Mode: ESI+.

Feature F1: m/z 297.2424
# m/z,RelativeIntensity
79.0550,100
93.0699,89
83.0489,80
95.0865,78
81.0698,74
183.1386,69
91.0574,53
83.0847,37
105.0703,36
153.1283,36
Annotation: Ion formula C18H33O3+; adduct and structure open. RT = 228 s.
Peak assignments: 183.1386 = C11H19O2+ (C7H14O lost) | 153.1283 = C10H17O+ (C8H16O2 lost) | 105.0703 = C8H9+ (C10H24O3 lost) | 95.0865 = C7H11+ | 93.0699 = C7H9+ | 83.0847 = C6H11+ | 83.0489 = C5H7O+ | 81.0698 = C6H9+ | 79.0550 = C6H7+

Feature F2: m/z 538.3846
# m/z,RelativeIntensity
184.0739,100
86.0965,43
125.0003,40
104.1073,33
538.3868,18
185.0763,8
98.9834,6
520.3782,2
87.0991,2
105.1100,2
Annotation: Level 3: LPC 19:0 | C27H56NO7P | [M+H]+. Branching and the place of the chain on the backbone are not determined. RT = 230 s.
Peak assignments: 538.3868 = precursor | 184.0739 = C5H15NO4P+ | 125.0003 = C2H6O4P+ | 104.1073 = C5H14NO+ | 98.9834 = H4O4P+ | 86.0965 = C5H12N+

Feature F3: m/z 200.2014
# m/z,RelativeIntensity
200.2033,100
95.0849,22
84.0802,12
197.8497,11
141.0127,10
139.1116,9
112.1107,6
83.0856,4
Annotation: C12H26NO+; most likely C12H25NO as [M+H]+. No structure assigned. RT = 232 s.
Peak assignments: 200.2033 = precursor | 95.0849 = C7H11+ (C5H15NO lost) | 84.0802 = C5H10N+ (C7H16O lost) | 83.0856 = C6H11+ (C6H15NO lost)

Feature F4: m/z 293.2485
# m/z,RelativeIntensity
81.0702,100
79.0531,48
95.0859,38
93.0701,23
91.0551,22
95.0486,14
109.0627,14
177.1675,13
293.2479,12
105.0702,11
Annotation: Ion formula C19H33O2+; adduct and structure open. RT = 237 s.
Peak assignments: 293.2479 = precursor | 105.0702 = C8H9+ (C11H24O2 lost) | 95.0859 = C7H11+ (C12H22O2 lost) | 95.0486 = C6H7O+ (C13H26O lost) | 93.0701 = C7H9+ | 91.0551 = C7H7+ | 81.0702 = C6H9+

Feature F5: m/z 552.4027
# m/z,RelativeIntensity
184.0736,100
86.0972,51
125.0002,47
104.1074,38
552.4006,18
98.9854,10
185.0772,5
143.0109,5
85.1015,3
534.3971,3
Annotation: [M+H]+ of LPC 20:0, C28H58NO7P (rule-based lipid annotation). Branching and the place of the chain on the backbone are not determined. RT = 238 s.
Peak assignments: 552.4006 = precursor | 184.0736 = C5H15NO4P+ | 143.0109 = C2H8O5P+ | 125.0002 = C2H6O4P+ | 104.1074 = C5H14NO+ | 98.9854 = H4O4P+ | 86.0972 = C5H12N+

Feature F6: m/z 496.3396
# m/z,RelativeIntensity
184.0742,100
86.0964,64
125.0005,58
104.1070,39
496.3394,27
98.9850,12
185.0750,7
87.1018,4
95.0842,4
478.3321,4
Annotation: Level 3: LPC 16:0 | C24H50NO7P | [M+H]+. RT = 239 s.
Peak assignments: 496.3394 = precursor | 184.0742 = C5H15NO4P+ | 125.0005 = C2H6O4P+ | 104.1070 = C5H14NO+ | 98.9850 = H4O4P+ | 86.0964 = C5H12N+

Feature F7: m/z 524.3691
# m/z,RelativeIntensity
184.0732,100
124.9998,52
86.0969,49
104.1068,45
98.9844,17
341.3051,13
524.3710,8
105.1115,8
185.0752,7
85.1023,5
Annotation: LPC 18:0, C26H54NO7P, [M+H]+; lysophosphatidylcholine by its class-specific fragments. RT = 249 s.
Peak assignments: 524.3710 = precursor | 341.3051 = C21H41O3+ (C5H14NO4P lost) | 184.0732 = C5H15NO4P+ | 124.9998 = C2H6O4P+ | 104.1068 = C5H14NO+ | 98.9844 = H4O4P+ | 86.0969 = C5H12N+ | 85.1023 = C6H13+

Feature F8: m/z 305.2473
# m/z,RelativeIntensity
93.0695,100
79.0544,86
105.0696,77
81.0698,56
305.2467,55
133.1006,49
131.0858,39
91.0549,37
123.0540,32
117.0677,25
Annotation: Ion formula C20H33O2+; adduct and structure open. RT = 249 s.
Peak assignments: 305.2467 = precursor | 133.1006 = C10H13+ (C10H20O2 lost) | 131.0858 = C10H11+ (C10H22O2 lost) | 105.0696 = C8H9+ | 93.0695 = C7H9+ | 91.0549 = C7H7+ | 81.0698 = C6H9+ | 79.0544 = C6H7+

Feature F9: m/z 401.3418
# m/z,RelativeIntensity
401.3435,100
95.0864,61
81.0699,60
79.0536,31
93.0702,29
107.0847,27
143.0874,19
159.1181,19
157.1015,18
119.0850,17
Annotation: C27H45O2+; most likely C27H44O2 as [M+H]+. No structure assigned. Class: Steroids and steroid derivatives. RT = 265 s.
Candidates for C27H44O2 [M+H]+, with the chance of each: 7-Oxocholesterol, CC(C)CCCC(C)C1CCC2C3C(=O)C=C4CC(O)CCC4(C)C3CCC12C, p=33% | alfacalcidol, C=C1C(=CC=C2CCCC3(C)C2CCC3C(C)CCCC(C)C)CC(O)CC1O, p=12% | 5.alpha.Cholest-7-ene-3.beta.ol-6-one, CC(C)CCCC(C)C1CCC2C3=CC(=O)C4CC(O)CCC4(C)C3CCC21C, p=10% | CC(C)CCCC(C)C1CCC2C3CCC4C(O)C(=O)C=CC4(C)C3CCC12C, p=9% | CC(C)CCCC(C)C1CCC2C3CCC4CC(=O)C(=O)CC4(C)C3CCC12C, p=4% | something else, p=32%
Peak assignments: 401.3435 = precursor | 159.1181 = C12H15+ | 157.1015 = C12H13+ | 119.0850 = C9H11+ | 107.0847 = C8H11+ | 95.0864 = C7H11+ | 93.0702 = C7H9+ | 81.0699 = C6H9+ | 79.0536 = C6H7+

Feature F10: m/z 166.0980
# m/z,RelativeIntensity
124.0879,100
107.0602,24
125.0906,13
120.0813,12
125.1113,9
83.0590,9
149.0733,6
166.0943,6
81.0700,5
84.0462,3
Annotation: C8H12N3O+; most likely C8H11N3O as [M+H]+. No structure assigned. Class: Organonitrogen compounds. RT = 366 s.
Candidates for C8H11N3O [M+H]+, with the chance of each: N-(4,6-dimethylpyrimidin-2-yl)acetamide, CC(=O)Nc1nc(C)cc(C)n1, p=5% | N-(2,5-dimethylpyrimidin-4-yl)acetamide, CC(=O)Nc1nc(C)ncc1C (in silico), p=5% | something else, p=90%
Peak assignments: 124.0879 = C6H10N3+ (C2H2O lost) | 107.0602 = C6H7N2+ (C2H5NO lost) | 81.0700 = C6H9+ (C2H3N3O lost)

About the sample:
Species: Mus musculus
Mass spectrometer: maXis
Sample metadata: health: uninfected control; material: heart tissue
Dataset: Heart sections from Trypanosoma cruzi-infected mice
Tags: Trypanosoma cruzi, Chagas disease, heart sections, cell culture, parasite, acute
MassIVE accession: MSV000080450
